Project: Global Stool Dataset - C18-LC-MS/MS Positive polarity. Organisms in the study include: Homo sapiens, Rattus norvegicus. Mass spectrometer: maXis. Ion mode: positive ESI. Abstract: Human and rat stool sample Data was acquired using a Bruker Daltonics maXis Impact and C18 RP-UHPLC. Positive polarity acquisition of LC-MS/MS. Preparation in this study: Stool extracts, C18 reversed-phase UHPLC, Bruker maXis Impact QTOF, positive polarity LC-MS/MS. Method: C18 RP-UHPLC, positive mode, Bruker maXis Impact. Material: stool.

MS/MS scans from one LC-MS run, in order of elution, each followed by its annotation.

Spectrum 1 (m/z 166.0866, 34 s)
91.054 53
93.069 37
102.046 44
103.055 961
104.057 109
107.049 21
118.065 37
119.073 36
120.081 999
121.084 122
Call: Ion formula C9H12NO2+; adduct and structure open. Estimated probability 1.00.
Annotated peaks: 91.054: C7H7+ (loss of C2H5NO2) | 103.055: C8H7+ (loss of CH5NO2) | 120.081: C8H10N+ (loss of CH2O2)

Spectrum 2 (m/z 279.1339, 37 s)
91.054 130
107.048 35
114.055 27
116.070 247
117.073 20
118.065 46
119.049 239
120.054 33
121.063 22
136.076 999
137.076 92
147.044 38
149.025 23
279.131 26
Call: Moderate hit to tyrosyl-proline, NC(Cc1ccc(O)cc1)C(=O)N1CCCC1C(=O)O; C14H18N2O4 as [M+H]+. The formula is firmer than the structure.
Annotated peaks: 91.054: C7H7+ | 114.055: C5H8NO2+ | 116.070: C5H10NO2+ | 118.065: C8H8N+ | 119.049: C8H7O+ | 121.063: C8H9O+ | 136.076: C8H10NO+ | 147.044: C9H7O2+ | 279.131: C14H19N2O4+ precursor

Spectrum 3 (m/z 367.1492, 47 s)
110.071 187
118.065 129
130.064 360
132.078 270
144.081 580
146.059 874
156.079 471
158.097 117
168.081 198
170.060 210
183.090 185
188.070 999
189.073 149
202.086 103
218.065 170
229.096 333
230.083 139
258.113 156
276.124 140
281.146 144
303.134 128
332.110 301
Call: [M+H]+ of C17H22N2O7. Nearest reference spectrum 1-beta-D-Glucopyranosyl-L-tryptophan, NC(Cc1cn(C2OC(CO)C(O)C(O)C2O)c2ccccc12)C(=O)O; the fit is partial, so an isomer is as likely. (Nucleosides, nucleotides, and analogues / Nucleoside and nucleotide analogues).
Annotated peaks: 118.065: C8H8N+ | 130.064: C9H8N+ | 144.081: C10H10N+ | 146.059: C9H8NO+ | 156.079: C11H10N+ | 158.097: C11H12N+ | 168.081: C12H10N+ | 170.060: C11H8NO+ | 183.090: C12H11N2+ | 188.070: C11H10NO2+ | 202.086: C12H12NO2+ | 218.065: C8H12NO6+ | 229.096: C13H13N2O2+ | 230.083: C16H10N2+• | 258.113: C15H16NO3+ | 276.124: C15H18NO4+ (loss of C2H5NO3) | 303.134: C16H19N2O4+ (loss of CH2O2 + H2O) | 332.110: C17H18NO6+ (loss of H2O + NH3)

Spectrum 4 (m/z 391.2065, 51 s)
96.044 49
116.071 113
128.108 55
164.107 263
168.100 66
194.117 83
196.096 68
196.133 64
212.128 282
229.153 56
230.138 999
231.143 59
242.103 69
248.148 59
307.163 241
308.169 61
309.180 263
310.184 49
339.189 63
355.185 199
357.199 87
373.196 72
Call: Likely formula C17H30N2O8 ([M+H]+, ion C17H31N2O8+). Class: Carboxylic acids and derivatives. Estimated probability 0.91.
Candidates for C17H30N2O8 [M+H]+, with the chance of each: CC(C)CC(NCC(=O)C(O)C(O)C(O)CO)C(=O)N1CCCC1C(=O)O (in silico) (0.17) | CCC(C)C(NCC(=O)C(O)C(O)C(O)CO)C(=O)N1CCCC1C(=O)O (in silico) (0.03) | something else (0.80)
Annotated peaks: 96.044: C5H6NO+ | 116.071: C5H10NO2+ | 164.107: C10H14NO+ | 168.100: C9H14NO2+ | 194.117: C11H16NO2+ | 196.096: C10H14NO3+ | 196.133: C11H18NO2+ | 212.128: C11H18NO3+ | 229.153: C11H21N2O3+ | 230.138: C11H20NO4+ | 242.103: C11H16NO5+ | 248.148: C11H22NO5+ | 307.163: C16H23N2O4+ (loss of CH8O4) | 309.180: C16H25N2O4+ (loss of CH6O4) | 355.185: C17H27N2O6+ (loss of 2 H2O) | 373.196: C17H29N2O7+ (loss of H2O)

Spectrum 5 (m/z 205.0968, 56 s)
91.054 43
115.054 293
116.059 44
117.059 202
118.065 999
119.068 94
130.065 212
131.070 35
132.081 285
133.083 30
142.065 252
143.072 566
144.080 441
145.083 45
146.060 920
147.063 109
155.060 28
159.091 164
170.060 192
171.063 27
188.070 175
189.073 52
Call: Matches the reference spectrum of Tryptophan. Formula C11H12N2O2, ion [M+H]+, structure NC(Cc1c[nH]c2ccccc12)C(=O)O. Class: Organoheterocyclic compounds > Indoles and derivatives.
Annotated peaks: 91.054: C7H7+ | 115.054: C9H7+ (loss of C2H6N2O2) | 118.065: C8H8N+ (*c1c[nH]c2ccccc12) | 130.065: C9H8N+ indolylmethyl (quinolinium) | 132.081: C9H10N+ (*Cc1c[nH]c2ccccc12) | 142.065: C10H8N+ (loss of CH5NO2) | 143.072: C10H9N+• | 144.080: C10H10N+ (loss of CH3NO2) | 146.060: C9H8NO+ (loss of C2H5NO) | 159.091: C10H11N2+ tryptophan immonium | 170.060: C11H8NO+ (loss of H2O + NH3) | 188.070: C11H10NO2+ (loss of NH3)

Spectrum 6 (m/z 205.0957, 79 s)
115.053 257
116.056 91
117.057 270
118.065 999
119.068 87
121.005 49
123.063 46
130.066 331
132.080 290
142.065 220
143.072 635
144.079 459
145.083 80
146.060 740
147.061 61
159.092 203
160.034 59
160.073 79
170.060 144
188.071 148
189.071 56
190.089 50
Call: Tentative: Tryptophan (C11H12N2O2, [M+H]+), NC(Cc1c[nH]c2ccccc12)C(=O)O, or a close isomer. (Indoles and derivatives).
Annotated peaks: 115.053: C9H7+ (loss of C2H6N2O2) | 117.057: C8H7N+• | 118.065: C8H8N+ (loss of C3H5NO2) | 132.080: C9H10N+ (loss of C2H3NO2) | 142.065: C10H8N+ (loss of CH5NO2) | 143.072: C10H9N+• | 146.060: C9H8NO+ (loss of C2H5NO) | 159.092: C10H11N2+ (loss of CH2O2) | 170.060: C11H8NO+ (loss of H2O + NH3) | 188.071: C11H10NO2+ (loss of NH3)

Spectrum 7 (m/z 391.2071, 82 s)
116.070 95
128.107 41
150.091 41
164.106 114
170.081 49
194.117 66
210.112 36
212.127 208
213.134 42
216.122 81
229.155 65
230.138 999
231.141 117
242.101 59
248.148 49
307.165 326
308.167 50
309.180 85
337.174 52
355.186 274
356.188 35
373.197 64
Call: Likely formula C17H30N2O8 ([M+H]+, ion C17H31N2O8+). Class: Carboxylic acids and derivatives. Estimated probability 0.93.
Candidates for C17H30N2O8 [M+H]+, with the chance of each: CC(C)CC(NCC(=O)C(O)C(O)C(O)CO)C(=O)N1CCCC1C(=O)O (in silico) (0.17) | CCC(C)C(NCC(=O)C(O)C(O)C(O)CO)C(=O)N1CCCC1C(=O)O (in silico) (0.03) | something else (0.80)
Annotated peaks: 116.070: C5H10NO2+ | 128.107: C7H14NO+ | 150.091: C9H12NO+ | 164.106: C10H14NO+ | 170.081: C8H12NO3+ | 194.117: C11H16NO2+ | 212.127: C11H18NO3+ | 216.122: C10H18NO4+ | 229.155: C11H21N2O3+ | 230.138: C11H20NO4+ | 242.101: C11H16NO5+ | 248.148: C11H22NO5+ | 307.165: C16H23N2O4+ (loss of CH8O4) | 309.180: C16H25N2O4+ (loss of CH6O4) | 337.174: C17H25N2O5+ (loss of 3 H2O) | 355.186: C17H27N2O6+ (loss of 2 H2O) | 373.197: C17H29N2O7+ (loss of H2O)

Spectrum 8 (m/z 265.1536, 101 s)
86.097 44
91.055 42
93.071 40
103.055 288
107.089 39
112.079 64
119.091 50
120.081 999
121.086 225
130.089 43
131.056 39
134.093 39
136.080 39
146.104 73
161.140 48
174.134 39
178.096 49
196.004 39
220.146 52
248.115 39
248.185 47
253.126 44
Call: Likely formula C14H20N2O3 ([M+H]+, ion C14H21N2O3+). Class: Carboxylic acids and derivatives. Estimated probability 0.96.
Candidates for C14H20N2O3 [M+H]+, with the chance of each: Phenylalanylvaline, CC(C)C(NC(=O)C(N)Cc1ccccc1)C(=O)O (0.15) | something else (0.85)
Annotated peaks: 86.097: C5H12N+ | 103.055: C8H7+ | 120.081: C8H10N+

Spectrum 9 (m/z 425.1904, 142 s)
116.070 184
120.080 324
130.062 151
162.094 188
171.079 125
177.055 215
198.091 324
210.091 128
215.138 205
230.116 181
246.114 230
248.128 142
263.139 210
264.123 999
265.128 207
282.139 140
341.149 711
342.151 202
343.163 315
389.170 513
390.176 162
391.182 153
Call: Likely formula C20H28N2O8 ([M+H]+, ion C20H29N2O8+). Class: Carboxylic acids and derivatives. Estimated probability 0.92.
Candidates for C20H28N2O8 [M+H]+, with the chance of each: O=C(CNC(Cc1ccccc1)C(=O)N1CCCC1C(=O)O)C(O)C(O)C(O)CO (in silico) (0.09) | O=C(O)C1CCCN1C(=O)C(Cc1ccccc1)NCC1(O)OC(CO)C(O)C1O (in silico) (0.06) | something else (0.85)
Annotated peaks: 116.070: C5H10NO2+ | 120.080: C8H10N+ | 177.055: C10H9O3+ | 198.091: C13H12NO+ | 210.091: C14H12NO+ | 215.138: C10H19N2O3+ | 230.116: C14H16NO2+ | 246.114: C17H14N2+• | 248.128: C14H18NO3+ | 263.139: C14H19N2O3+ | 264.123: C14H18NO4+ | 341.149: C19H21N2O4+ (loss of CH8O4) | 343.163: C19H23N2O4+ (loss of CH6O4) | 389.170: C20H25N2O6+ (loss of 2 H2O)

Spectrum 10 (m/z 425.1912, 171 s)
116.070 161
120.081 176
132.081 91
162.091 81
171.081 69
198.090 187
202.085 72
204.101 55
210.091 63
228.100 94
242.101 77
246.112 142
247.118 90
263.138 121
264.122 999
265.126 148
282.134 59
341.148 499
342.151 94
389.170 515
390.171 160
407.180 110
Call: Likely formula C20H28N2O8 ([M+H]+, ion C20H29N2O8+). Class: Carboxylic acids and derivatives. Estimated probability 0.99.
Candidates for C20H28N2O8 [M+H]+, with the chance of each: O=C(CNC(Cc1ccccc1)C(=O)N1CCCC1C(=O)O)C(O)C(O)C(O)CO (in silico) (0.19) | O=C(O)C1CCCN1C(=O)C(Cc1ccccc1)NCC1(O)OC(CO)C(O)C1O (in silico) (0.04) | something else (0.77)
Annotated peaks: 116.070: C5H10NO2+ | 120.081: C8H10N+ | 132.081: C9H10N+ | 162.091: C10H12NO+ | 171.081: C12H11O+ | 198.090: C13H12NO+ | 202.085: C12H12NO2+ | 204.101: C12H14NO2+ | 210.091: C14H12NO+ | 228.100: C14H14NO2+ | 242.101: C11H16NO5+ | 246.112: C14H16NO3+ | 247.118: C11H19O6+ | 263.138: C14H19N2O3+ | 264.122: C14H18NO4+ | 282.134: C14H20NO5+ | 341.148: C19H21N2O4+ (loss of CH8O4) | 389.170: C20H25N2O6+ (loss of 2 H2O) | 407.180: C20H27N2O7+ (loss of H2O)

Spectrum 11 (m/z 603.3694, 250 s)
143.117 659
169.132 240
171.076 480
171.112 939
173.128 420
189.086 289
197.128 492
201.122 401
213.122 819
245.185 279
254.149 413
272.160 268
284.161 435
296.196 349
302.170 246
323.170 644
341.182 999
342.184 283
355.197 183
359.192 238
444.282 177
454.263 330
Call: Likely formula C27H50N6O9 ([M+H]+, ion C27H51N6O9+). Class: Carboxylic acids and derivatives. Estimated probability 0.95.
Annotated peaks: 143.117: C7H15N2O+ | 171.076: C7H11N2O3+ | 171.112: C8H15N2O2+ | 173.128: C8H17N2O2+ | 189.086: C7H13N2O4+ | 197.128: C10H17N2O2+ | 201.122: C9H17N2O3+ | 213.122: C10H17N2O3+ | 245.185: C12H25N2O3+ | 254.149: C12H20N3O3+ | 272.160: C12H22N3O4+ | 284.161: C13H22N3O4+ | 296.196: C15H26N3O3+ | 302.170: C13H24N3O5+ | 359.192: C15H27N4O6+ | 454.263: C21H36N5O6+

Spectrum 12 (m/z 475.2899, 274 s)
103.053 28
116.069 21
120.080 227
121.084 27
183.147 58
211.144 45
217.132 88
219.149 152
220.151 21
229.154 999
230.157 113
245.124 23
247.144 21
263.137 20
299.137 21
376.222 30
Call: Likely formula C25H38N4O5 ([M+H]+, ion C25H39N4O5+). Estimated probability 0.98.
Candidates for C25H38N4O5 [M+H]+, with the chance of each: CCC(C)C(NC(=O)C1CCCN1C(=O)C(Cc1ccccc1)NC(=O)C(N)C(C)C)C(=O)O (in silico) (0.12) | CC(C)CC(NC(=O)C1CCCN1C(=O)C(Cc1ccccc1)NC(=O)C(N)C(C)C)C(=O)O (in silico) (0.05) | something else (0.83)
Annotated peaks: 120.080: C8H10N+ | 211.144: C11H19N2O2+ | 217.132: C13H17N2O+ | 219.149: C13H19N2O+ | 229.154: C11H21N2O3+

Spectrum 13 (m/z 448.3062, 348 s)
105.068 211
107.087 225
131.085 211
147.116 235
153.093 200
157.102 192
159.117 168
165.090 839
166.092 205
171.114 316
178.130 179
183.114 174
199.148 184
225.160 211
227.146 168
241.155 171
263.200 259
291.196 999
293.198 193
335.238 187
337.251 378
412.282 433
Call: Ion formula C26H42NO5+; adduct and structure open. Class: Steroids and steroid derivatives. Estimated probability 0.98.
Annotated peaks: 131.085: C10H11+ | 147.116: C11H15+ | 157.102: C12H13+ | 159.117: C12H15+ | 165.090: C10H13O2+ | 199.148: C15H19+ | 263.200: C17H27O2+ | 291.196: C18H27O3+ | 293.198: C17H27NO3+• | 335.238: C24H31O+ | 337.251: C24H33O+ | 412.282: C26H38NO3+ (loss of 2 H2O)

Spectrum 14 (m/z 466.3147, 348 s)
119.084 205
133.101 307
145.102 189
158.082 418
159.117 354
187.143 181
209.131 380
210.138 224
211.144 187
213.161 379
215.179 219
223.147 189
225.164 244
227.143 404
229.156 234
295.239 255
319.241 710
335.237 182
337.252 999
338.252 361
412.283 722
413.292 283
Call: Level 3: C26H43NO6 | [M+H]+ | glycocholic acid or isomer | CC(CCC(=O)NCC(=O)O)C1CCC2C3C(O)CC4CC(O)CCC4(C)C3CC(O)C12C The isomer glycohyocholic acid (CC(CCC(=O)NCC(=O)O)C1CCC2C3C(O)C(O)C4CC(O)CCC4(C)C3CCC12C) fits about as well.
Annotated peaks: 119.084: C9H11+ | 133.101: C10H13+ | 159.117: C12H15+ | 209.131: C16H17+ | 223.147: C17H19+ | 225.164: C17H21+ | 227.143: C16H19O+ | 319.241: C24H31+ | 337.252: C24H33O+ | 338.252: C16H36NO6+ | 412.283: C26H38NO3+ (loss of 3 H2O)

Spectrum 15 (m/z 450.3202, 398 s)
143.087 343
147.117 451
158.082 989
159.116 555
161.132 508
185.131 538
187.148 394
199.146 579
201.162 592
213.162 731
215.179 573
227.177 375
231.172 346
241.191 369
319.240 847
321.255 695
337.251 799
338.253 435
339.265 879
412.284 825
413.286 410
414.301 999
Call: [M+H]+ of C26H43NO5: Glycoursodeoxycholic acid, CC(CCC(=O)NCC(=O)O)C1CCC2C3C(O)CC4CC(O)CCC4(C)C3CCC12C, or an isomer much like it. Class: Steroids and steroid derivatives. Estimated probability 0.96.
Candidates for C26H43NO5 [M+H]+, with the chance of each: glycodeoxycholic acid, CC(CCC(=O)NCC(=O)O)C1CCC2C3CCC4CC(O)CCC4(C)C3CC(O)C12C (0.28) | Glycoursodeoxycholic acid, CC(CCC(=O)NCC(=O)O)C1CCC2C3C(O)CC4CC(O)CCC4(C)C3CCC12C (0.11) | Glycohyodeoxycholic acid, CC(CCC(=O)NCC(=O)O)C1CCC2C3CC(O)C4CC(O)CCC4(C)C3CCC12C (0.04) | something else (0.57)
Annotated peaks: 147.117: C11H15+ | 158.082: C7H12NO3+ | 159.116: C12H15+ | 161.132: C12H17+ | 185.131: C14H17+ | 187.148: C14H19+ | 199.146: C15H19+ | 213.162: C16H21+ | 215.179: C16H23+ | 319.240: C24H31+ | 321.255: C24H33+ | 337.251: C24H33O+ | 414.301: C26H40NO3+ (loss of 2 H2O)

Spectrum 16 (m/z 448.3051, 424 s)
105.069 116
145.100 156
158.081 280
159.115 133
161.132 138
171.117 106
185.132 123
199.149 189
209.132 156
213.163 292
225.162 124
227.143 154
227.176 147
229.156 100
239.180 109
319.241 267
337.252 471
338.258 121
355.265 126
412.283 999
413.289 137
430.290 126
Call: Ion formula C26H42NO5+; adduct and structure open. Class: Steroids and steroid derivatives. Estimated probability 1.00.
Annotated peaks: 105.069: C8H9+ | 145.100: C11H13+ | 158.081: C7H12NO3+ | 159.115: C12H15+ | 161.132: C12H17+ | 171.117: C13H15+ | 185.132: C14H17+ | 199.149: C15H19+ | 209.132: C16H17+ | 213.163: C16H21+ | 225.162: C17H21+ | 227.143: C16H19O+ | 239.180: C18H23+ | 319.241: C24H31+ | 337.252: C24H33O+ | 412.283: C26H38NO3+ (loss of 2 H2O)

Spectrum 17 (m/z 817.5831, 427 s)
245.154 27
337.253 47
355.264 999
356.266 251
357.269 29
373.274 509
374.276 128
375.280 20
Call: Ion formula C48H81O10+; adduct and structure open. Class: Steroids and steroid derivatives. Estimated probability 1.00.
Candidates for C24H40O5 [2M+H]+, with the chance of each: cholic acid, CC(CCC(=O)O)C1CCC2C3C(O)CC4CC(O)CCC4(C)C3CC(O)C12C (0.30) | something else (0.70)
Annotated peaks: 337.253: C24H33O+ | 355.264: C24H35O2+ | 373.274: C24H37O3+

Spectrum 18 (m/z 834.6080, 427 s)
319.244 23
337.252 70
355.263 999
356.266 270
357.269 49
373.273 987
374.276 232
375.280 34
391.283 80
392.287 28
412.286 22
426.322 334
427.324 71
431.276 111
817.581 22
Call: Ion formula C48H84NO10+; adduct and structure open. Class: Steroids and steroid derivatives. Estimated probability 0.97.
Annotated peaks: 337.252: C24H33O+ | 355.263: C24H35O2+ | 373.273: C24H37O3+ | 391.283: C24H39O4+ | 426.322: C24H44NO5+ | 431.276: C26H39O5+

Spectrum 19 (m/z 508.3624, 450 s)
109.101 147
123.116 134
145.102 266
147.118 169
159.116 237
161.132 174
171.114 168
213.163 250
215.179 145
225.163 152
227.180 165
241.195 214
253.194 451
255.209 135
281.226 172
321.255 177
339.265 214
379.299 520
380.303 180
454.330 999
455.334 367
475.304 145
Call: Level 3: related to the [M+H]+ ion of Anhydroscymnol, CC(CCC1OCC1CO)C1CCC2C3C(O)CC4CC(O)CCC4(C)C3CC(O)C12C, with +C2H3NO (+57.0215 Da). That gives C29H49NO6 ([M+H]+). Treat the relationship as a lead only.
Annotated peaks: 109.101: C8H13+ | 145.102: C11H13+ | 159.116: C12H15+ | 161.132: C12H17+ | 213.163: C16H21+ | 215.179: C16H23+ | 225.163: C17H21+ | 227.180: C17H23+ | 253.194: C19H25+ | 255.209: C19H27+ | 379.299: C27H39O+ | 454.330: C29H44NO3+ (loss of 3 H2O)

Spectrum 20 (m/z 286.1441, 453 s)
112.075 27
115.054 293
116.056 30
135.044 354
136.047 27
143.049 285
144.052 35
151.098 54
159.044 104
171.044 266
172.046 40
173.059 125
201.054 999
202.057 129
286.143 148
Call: Putatively Piperine (C17H19NO3, [M+H]+): O=C(C=CC=Cc1ccc2c(c1)OCO2)N1CCCCC1.
Annotated peaks: 112.075: C6H10NO+ (*C(=O)N1CCCCC1) | 115.054: C9H7+ | 135.044: C8H7O2+ | 143.049: C10H7O+ | 159.044: C10H7O2+ | 171.044: C11H7O2+ | 173.059: C11H9O2+ (*C=CC=Cc1ccc2c(c1)OCO2) | 201.054: C12H9O3+ (*C(=O)C=CC=Cc1ccc2c(c1)OCO2) | 286.143: C17H20NO3+ precursor

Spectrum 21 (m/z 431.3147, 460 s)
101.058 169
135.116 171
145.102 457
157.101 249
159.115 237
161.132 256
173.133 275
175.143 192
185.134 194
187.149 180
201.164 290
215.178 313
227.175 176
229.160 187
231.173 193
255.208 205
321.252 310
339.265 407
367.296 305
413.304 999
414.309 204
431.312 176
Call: Ion formula C27H43O4+; adduct and structure open. Class: Steroids and steroid derivatives. Estimated probability 0.97.
Candidates for C27H46O6 [M+H-2H2O]+, with the chance of each: CC(CCC(O)C(C)C(=O)O)C1CCC2C3C(O)CC4CC(O)CCC4(C)C3CC(O)C12C (0.06) | CC(CCC(O)C(C)C(=O)O)C1CCC2C3CC(O)C4CC(O)CCC4(C)C3CC(O)C12C (0.05) | something else (0.89)
Annotated peaks: 101.058: C5H9O2+ | 135.116: C10H15+ | 145.102: C11H13+ | 157.101: C12H13+ | 161.132: C12H17+ | 173.133: C13H17+ | 201.164: C15H21+ | 215.178: C16H23+ | 231.173: C16H23O+ | 255.208: C19H27+ | 339.265: C24H35O+ (loss of C3H8O3) | 413.304: C27H41O3+ (loss of H2O) | 431.312: C27H43O4+ precursor

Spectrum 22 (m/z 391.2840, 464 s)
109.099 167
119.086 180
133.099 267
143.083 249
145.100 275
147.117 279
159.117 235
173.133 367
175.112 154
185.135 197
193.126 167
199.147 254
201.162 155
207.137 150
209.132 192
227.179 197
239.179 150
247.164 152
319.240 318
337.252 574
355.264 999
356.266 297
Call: Ion formula C24H39O4+; adduct and structure open. Class: Steroids and steroid derivatives. Estimated probability 1.00.
Annotated peaks: 119.086: C9H11+ | 145.100: C11H13+ | 147.117: C11H15+ | 159.117: C12H15+ | 175.112: C12H15O+ | 199.147: C15H19+ | 207.137: C13H19O2+ | 209.132: C16H17+ | 227.179: C17H23+ | 319.240: C24H31+ (loss of H8O4) | 337.252: C24H33O+ (loss of 3 H2O) | 355.264: C24H35O2+ (loss of 2 H2O)

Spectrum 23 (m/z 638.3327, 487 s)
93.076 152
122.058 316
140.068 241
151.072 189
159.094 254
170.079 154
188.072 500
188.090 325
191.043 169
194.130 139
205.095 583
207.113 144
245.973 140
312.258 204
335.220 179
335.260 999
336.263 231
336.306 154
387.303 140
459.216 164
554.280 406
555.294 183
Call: Not annotated.

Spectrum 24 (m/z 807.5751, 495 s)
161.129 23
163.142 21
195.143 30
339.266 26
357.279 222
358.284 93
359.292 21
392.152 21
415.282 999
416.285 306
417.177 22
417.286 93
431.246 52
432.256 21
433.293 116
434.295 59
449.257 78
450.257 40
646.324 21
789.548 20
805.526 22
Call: Ion formula C48H80NaO8+; adduct and structure open. Class: Steroids and steroid derivatives. Estimated probability 1.00.
Annotated peaks: 357.279: C24H37O2+

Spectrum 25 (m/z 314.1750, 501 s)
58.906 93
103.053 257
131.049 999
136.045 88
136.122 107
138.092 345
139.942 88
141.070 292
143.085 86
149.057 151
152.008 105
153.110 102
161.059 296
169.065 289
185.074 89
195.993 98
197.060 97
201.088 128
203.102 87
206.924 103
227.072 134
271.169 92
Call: Ion formula C19H24NO3+; adduct and structure open. Estimated probability 0.94.
Annotated peaks: 103.053: C8H7+ | 131.049: C9H7O+ | 141.070: C11H9+ | 143.085: C11H11+ | 161.059: C10H9O2+ | 169.065: C12H9O+ | 197.060: C13H9O2+ | 271.169: C18H23O2+ (loss of HNCO)
